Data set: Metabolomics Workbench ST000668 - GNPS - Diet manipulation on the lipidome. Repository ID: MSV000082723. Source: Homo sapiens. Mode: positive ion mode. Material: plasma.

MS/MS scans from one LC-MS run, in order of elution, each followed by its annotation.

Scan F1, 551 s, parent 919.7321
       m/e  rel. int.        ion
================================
  575.4979          3
  577.5049          3
  597.4807         12 C37H66NaO4+
  599.4973          5 C37H68NaO4+
  601.5112          5
  603.5287          4 C37H72NaO4+
  786.5924          9
  861.7267          3
  879.7369         83
  914.7732         34
  919.7297        100 C57H100NaO7+ (precursor)
ID: Best ion formula, uncertain: C57H100NaO7+.

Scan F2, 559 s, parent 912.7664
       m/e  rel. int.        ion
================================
  277.2149          8 C18H29O2+
  285.2199          3 C20H29O+
  549.4845          6 C35H65O4+
  551.5005          5 C35H67O4+
  575.5004         44 C37H67O4+
  577.5131          7
  587.4626          5 C37H63O5+
  589.4786         10 C37H65O5+
  597.4821          4
  599.4993          2
  601.5141         13 C39H69O4+
  603.5295          5 C39H71O4+
  613.4782         37 C39H65O5+
  615.4944         17 C39H67O5+
  621.4832          7
  639.4897          2
  641.6289          5
  643.6310          7
  644.6322          2
  679.6115          5
  806.5607          6
  806.6814         10 C49H92NO7+
  851.7040          3
  869.7165         33 C55H97O7+ (loss of C2H5N)
  877.7211         38 C57H97O6+ (loss of H2O + NH3)
  886.7422         26 C55H100NO7+ (loss of C2H2)
  895.7312         60 C57H99O7+ (loss of NH3)
  912.7566        100 C57H102NO7+ (precursor)
ID: Ion formula C57H102NO7+; adduct and structure open. Likely class: Glycerolipids.

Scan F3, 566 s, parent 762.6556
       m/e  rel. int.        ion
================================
  184.0727          4 C9H12O4+•
  261.2203          1 C18H29O+
  263.2357          1
  463.3759          4 C29H51O4+
  465.3916         11 C29H53O4+
  467.4074          7 C29H55O4+
  489.3916         12 C31H53O4+
  491.4056          4 C31H55O4+
  493.4226          1 C31H57O4+
  517.4225          3 C33H57O4+
  519.4380          1 C33H59O4+
  521.4529          1 C33H61O4+
  545.4534          2 C35H61O4+
  547.4686          3 C35H63O4+
  549.4846          1 C35H65O4+
  573.4848          7 C37H65O4+
  575.5006         15 C37H67O4+
  601.5159          3 C39H69O4+
  603.5316          3 C39H71O4+
  680.6164          4 C42H82NO5+ (loss of C5H6O)
  727.6181          1 C47H83O5+ (loss of H2O + NH3)
  745.6294          3 C47H85O6+ (loss of NH3)
  760.2091          1
  762.6540        100 C47H88NO6+ (precursor)
ID: Ion formula C47H88NO6+; adduct and structure open. Likely class: Glycerolipids.

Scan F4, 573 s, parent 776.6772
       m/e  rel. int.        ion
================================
  465.3902         10 C29H53O4+
  467.4071         30 C29H55O4+
  491.4063         25 C31H55O4+
  493.4214         15 C31H57O4+
  519.4359         20
  521.4507          9
  547.4674         21 C35H63O4+
  575.4988         36 C37H67O4+
  712.6362          4
  721.6172          7
  750.6652         21
  764.6718        100
  776.6720         27 C48H90NO6+ (precursor)
ID: Ion formula C48H90NO6+; adduct and structure open. Likely class: Glycerolipids.

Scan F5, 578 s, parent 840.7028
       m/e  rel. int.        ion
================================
  184.0723          2
  519.4380          8 C33H59O4+
  521.4512          1
  523.4689          7 C33H63O4+
  543.4379          7 C35H59O4+
  545.4529          7 C35H61O4+
  547.4699          2 C35H63O4+
  549.4833          2 C35H65O4+
  569.4500          1
  573.4839          2 C37H65O4+
  575.4980          7
  577.5162          4 C37H69O4+
  595.4671          3 C39H63O4+
  597.4829          3 C39H65O4+
  599.4997          6 C39H67O4+
  601.5164          2 C39H69O4+
  603.5301          4 C39H71O4+
  623.4958          2
  726.6507          1
  758.5605          8
  769.6263         32
  813.6754         20
  817.6846          2
  823.6736          6
  834.5883          6
  834.7287         27
  840.7008        100 C53H94NO6+ (precursor)
ID: [M+NH4]+ of TG 50:6, C53H90O6 (rule-based lipid annotation).

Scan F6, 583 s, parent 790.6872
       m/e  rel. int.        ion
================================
  184.0731          2 C9H12O4+•
  261.2210          1 C18H29O+
  263.2368          1 C18H31O+
  453.3919          1 C28H53O4+
  479.4072          1 C30H55O4+
  489.3920          1 C31H53O4+
  491.4075          7 C31H55O4+
  493.4236         13 C31H57O4+
  495.4387          7 C31H59O4+
  517.4230         10 C33H57O4+
  519.4387          4 C33H59O4+
  521.4528          1 C33H61O4+
  536.4349          1
  545.4537          5 C35H61O4+
  547.4684          3 C35H63O4+
  549.4851          3 C35H65O4+
  551.5005          1 C35H67O4+
  563.5013          1 C36H67O4+
  573.4844          7 C37H65O4+
  575.5011         10 C37H67O4+
  577.5146          1 C37H69O4+
  601.5152          6 C39H69O4+
  603.5316          1 C39H71O4+
  752.6722          6 C46H90NO6+ (loss of C3H2)
  755.6483          1
  773.6604          4 C49H89O6+ (loss of NH3)
  782.5652         10
  790.6866        100 C49H92NO6+ (precursor)
ID: Ion formula C49H92NO6+; adduct and structure open. Likely class: Glycerolipids.

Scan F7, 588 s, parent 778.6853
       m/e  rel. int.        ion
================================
  467.4069         97 C29H55O4+
  479.4068          7 C30H55O4+
  481.4220         12 C30H57O4+
  491.3369          4
  495.4369         49 C31H59O4+
  505.4200         10
  507.4375          4 C32H59O4+
  519.4345          5
  521.4535          5 C33H61O4+
  523.4681         38 C33H63O4+
  533.4529          3
  549.4823          5
  551.4999         44 C35H67O4+
  561.4825          6
  575.4999          5 C37H67O4+
  577.5147         10 C37H69O4+
  589.5173          4
  740.6695         87
  743.6152         11
  761.6273          5
  778.6848        100 C48H92NO6+ (precursor)
ID: [M+NH4]+ of TG 45:2, C48H88O6 (rule-based lipid annotation).

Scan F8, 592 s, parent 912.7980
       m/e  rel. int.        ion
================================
   88.1128          8  C5H14N+
  549.4811          3
  551.4976          4
  575.4987         94 C37H67O4+
  577.5135         30
  599.4948          7
  601.5153         69 C39H69O4+
  603.5280         25
  613.4786          6 C39H65O5+
  625.5119          4
  792.7010          5 C49H94NO6+
  804.6991          6
  810.5961          7
  824.6727         15
  836.6104          3
  836.6786         11
  836.7563         33 C56H100O4+•
  869.7167         18
  883.7389         38
  886.7429        100
  895.7263         21
ID: triacylglycerol; TG 55:5; C58H102O6; [M+NH4]+.

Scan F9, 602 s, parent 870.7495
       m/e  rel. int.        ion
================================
  261.2211          7 C18H29O+
  263.2363          4 C18H31O+
  337.2725          3
  571.4685         24 C37H63O4+
  573.4821         89
  575.4976         59
  597.4824         57
  599.4976         66
  601.5134          8
  835.7113         10 C55H95O5+ (loss of H2O + NH3)
  849.6862          4
  853.7197         72
  867.9586          5
  870.7445        100 C55H100NO6+ (precursor)
ID: Formula only (level 4): ion C55H100NO6+; adduct uncertain.

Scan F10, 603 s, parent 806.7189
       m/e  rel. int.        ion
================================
  495.4385         54 C31H59O4+
  507.4378          4 C32H59O4+
  509.4533         20 C32H61O4+
  519.4365          2
  521.4518          2
  523.4692         51 C33H63O4+
  533.4526          9 C34H61O4+
  535.4664          5
  547.4677         13 C35H63O4+
  549.4852          5 C35H65O4+
  551.4987         17 C35H67O4+
  561.4841         13 C36H65O4+
  563.4984          2
  575.4993          6 C37H67O4+
  589.5167          2 C38H69O4+
  768.7023         53 C47H94NO6+ (loss of C3H2)
  806.7191        100 C50H96NO6+ (precursor)
ID: Ion formula C50H96NO6+; adduct and structure open. Likely class: Glycerolipids.

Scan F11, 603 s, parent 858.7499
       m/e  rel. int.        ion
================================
  533.4527          6 C34H61O4+
  535.4676         23 C34H63O4+
  537.4832          5 C34H65O4+
  547.4677          8 C35H63O4+
  559.4675         11 C36H63O4+
  561.4841         43 C36H65O4+
  563.4995          4 C36H67O4+
  573.4833         19 C37H65O4+
  575.4985          5 C37H67O4+
  587.4991         10 C38H67O4+
  599.5004         14 C39H67O4+
  601.5134          5
  806.7157          6
  815.7088          4 C52H95O6+ (loss of C2H5N)
  832.7333         74 C52H98NO6+ (loss of C2H2)
  841.7195          8
  858.7488        100 C54H100NO6+ (precursor)
ID: Ion formula C54H100NO6+; adduct and structure open. Likely class: Glycerolipids.

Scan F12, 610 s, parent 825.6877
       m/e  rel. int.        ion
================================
  521.4525          8
  523.4689         31
  547.4691         35
  549.4843          9
  575.5001         33
  577.5136          4 C35H70NaO4+
  603.5296          2
  820.7311          2
  825.6893        100 C51H94NaO6+ (precursor)
ID: Best ion formula, uncertain: C51H94NaO6+.

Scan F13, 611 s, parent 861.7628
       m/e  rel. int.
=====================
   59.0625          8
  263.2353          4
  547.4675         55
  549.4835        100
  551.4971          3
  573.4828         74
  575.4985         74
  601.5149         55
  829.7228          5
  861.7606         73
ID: Level 4: C53H101N2O6+.

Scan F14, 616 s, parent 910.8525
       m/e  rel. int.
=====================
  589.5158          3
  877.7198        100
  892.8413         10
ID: Not annotated.

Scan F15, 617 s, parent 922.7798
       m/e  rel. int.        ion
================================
  287.2349          1 C20H31O+
  313.2560          2
  337.2720          1 C21H37O3+
  339.2874          1
  575.4986         32 C37H67O4+
  577.5143          8 C37H69O4+
  599.4965          2
  601.5143         21 C39H69O4+
  603.5290          2
  623.4982          7 C41H67O4+
  625.5137         11
  627.5293          1
  649.5137         11 C43H69O4+
  877.7131          1
  905.7513         13
  913.7891          8
  919.8155          2
  922.7745        100 C59H104NO6+ (precursor)
ID: Level 4: C59H104NO6+.

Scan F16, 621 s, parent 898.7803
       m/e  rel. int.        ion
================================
  263.2358          3
  287.2355          3
  313.2719          3
  337.2719          3
  339.2878          5 C21H39O3+
  549.4828          3
  575.4989         24 C37H67O4+
  577.5137         40
  597.4833          9 C39H65O4+
  599.4970         70
  601.5119         87
  603.5283         29
  625.5140         31 C41H69O4+
  627.5294          4 C41H71O4+
  860.7618          4
  863.7416          7 C57H99O5+ (loss of H2O + NH3)
  881.7501         63
  895.8989          4
  898.7745        100 C57H104NO6+ (precursor)
ID: Level 4: C57H104NO6+.

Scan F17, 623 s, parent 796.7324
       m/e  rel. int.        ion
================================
  495.4376          3
  523.4689         94 C33H63O4+
  551.5001         40 C35H67O4+
  796.7321        100 C49H98NO6+ (precursor)
ID: C49H98NO6+; most likely C49H94O6 as [M+NH4]+. No structure assigned. Likely class: Glycerolipids.

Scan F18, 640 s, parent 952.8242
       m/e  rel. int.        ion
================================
  313.2657          1
  339.2877          1 C21H39O3+
  341.2820          1 C24H37O+
  575.4979          2
  577.5144          6 C37H69O4+
  579.5271          1
  603.5294          3
  605.5444          3
  625.5106          1
  627.5301          1 C41H71O4+
  629.5452          1 C41H73O4+
  631.5605          4
  651.5287          3
  653.5453          7 C43H73O4+
  655.5596          2
  679.5608          7 C45H75O4+
  855.7357         12
  917.7856          1
  922.8649         11
  935.7996          9 C61H107O6+ (loss of NH3)
  952.8263        100 C61H110NO6+ (precursor)
ID: Lipid: TG 58:6 (C61H106O6, [M+NH4]+).

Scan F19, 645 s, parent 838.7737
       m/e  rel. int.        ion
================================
  369.3498          4  C27H45+
  537.4841         13 C34H65O4+
  551.5003         32 C35H67O4+
  565.5162         65 C36H69O4+
  579.5303         10 C37H71O4+
  593.5447          2
  671.5693         63
  838.7809        100 C52H104NO6+ (precursor)
ID: Best ion formula, uncertain: C52H104NO6+.

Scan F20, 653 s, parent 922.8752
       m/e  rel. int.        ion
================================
   88.1132         10
  551.4994         56 C35H67O4+
  579.5312        100 C37H71O4+
  852.7941         48
  922.8718         60 C58H116NO6+ (precursor)
ID: C58H116NO6+; most likely C58H112O6 as [M+NH4]+. No structure assigned. Likely class: Glycerolipids.

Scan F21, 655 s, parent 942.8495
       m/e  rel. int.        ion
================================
  575.5001          4
  577.5151         15 C37H69O4+
  603.5305         75 C39H71O4+
  605.5461        100 C39H73O4+
  607.5601         18
  631.5612         23 C41H75O4+
  904.8233         34
ID: Best ion formula, uncertain: C60H112NO6+.

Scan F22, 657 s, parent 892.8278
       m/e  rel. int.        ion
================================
  577.5155          4 C37H69O4+
  579.5303          5 C37H71O4+
  591.5315         21 C38H71O4+
  593.5475         18 C38H73O4+
  601.5119          3
  605.5472         17 C39H73O4+
  619.5625          9 C40H75O4+
  871.7656         88
  892.8267        100 C56H110NO6+ (precursor)
ID: Level 3: TG 53:1 | C56H106O6 | [M+NH4]+.

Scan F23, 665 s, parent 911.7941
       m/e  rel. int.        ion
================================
  577.5138          9 C35H70NaO4+
  579.5298          4
  605.5458         85
  607.5618         46
  633.5770         16
  906.8417         63
  911.7970        100 C57H108NaO6+ (precursor)
ID: Best ion formula, uncertain: C57H108NaO6+.

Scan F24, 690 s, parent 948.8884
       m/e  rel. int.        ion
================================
  149.0223         18  C8H5O3+
  167.0313          5
  191.0684          4
  209.0801          7 C11H13O4+
  279.1578          8 C16H23O4+
  365.9227          1
  369.3507          2  C27H45+
  383.3303          2 C27H43O+
  391.2823         30 C24H39O4+
  449.2847          2
  449.3429         11
  523.4624          1
  549.4860          1 C35H65O4+
  551.4915          4
  563.4910          2
  563.5233          1
  577.5159         11 C37H69O4+
  579.5337          2 C37H71O4+
  605.5424          2
  647.5861          6 C41H77NO4+•
  649.6067         17
  651.6082          5
  661.6013          2
  663.6239          1
  675.6273         19 C44H83O4+
  677.6287          2
  703.6866          1
  948.8862        100 C60H118NO6+ (precursor)
ID: [M+NH4]+ of TG 57:1, C60H114O6 (rule-based lipid annotation).
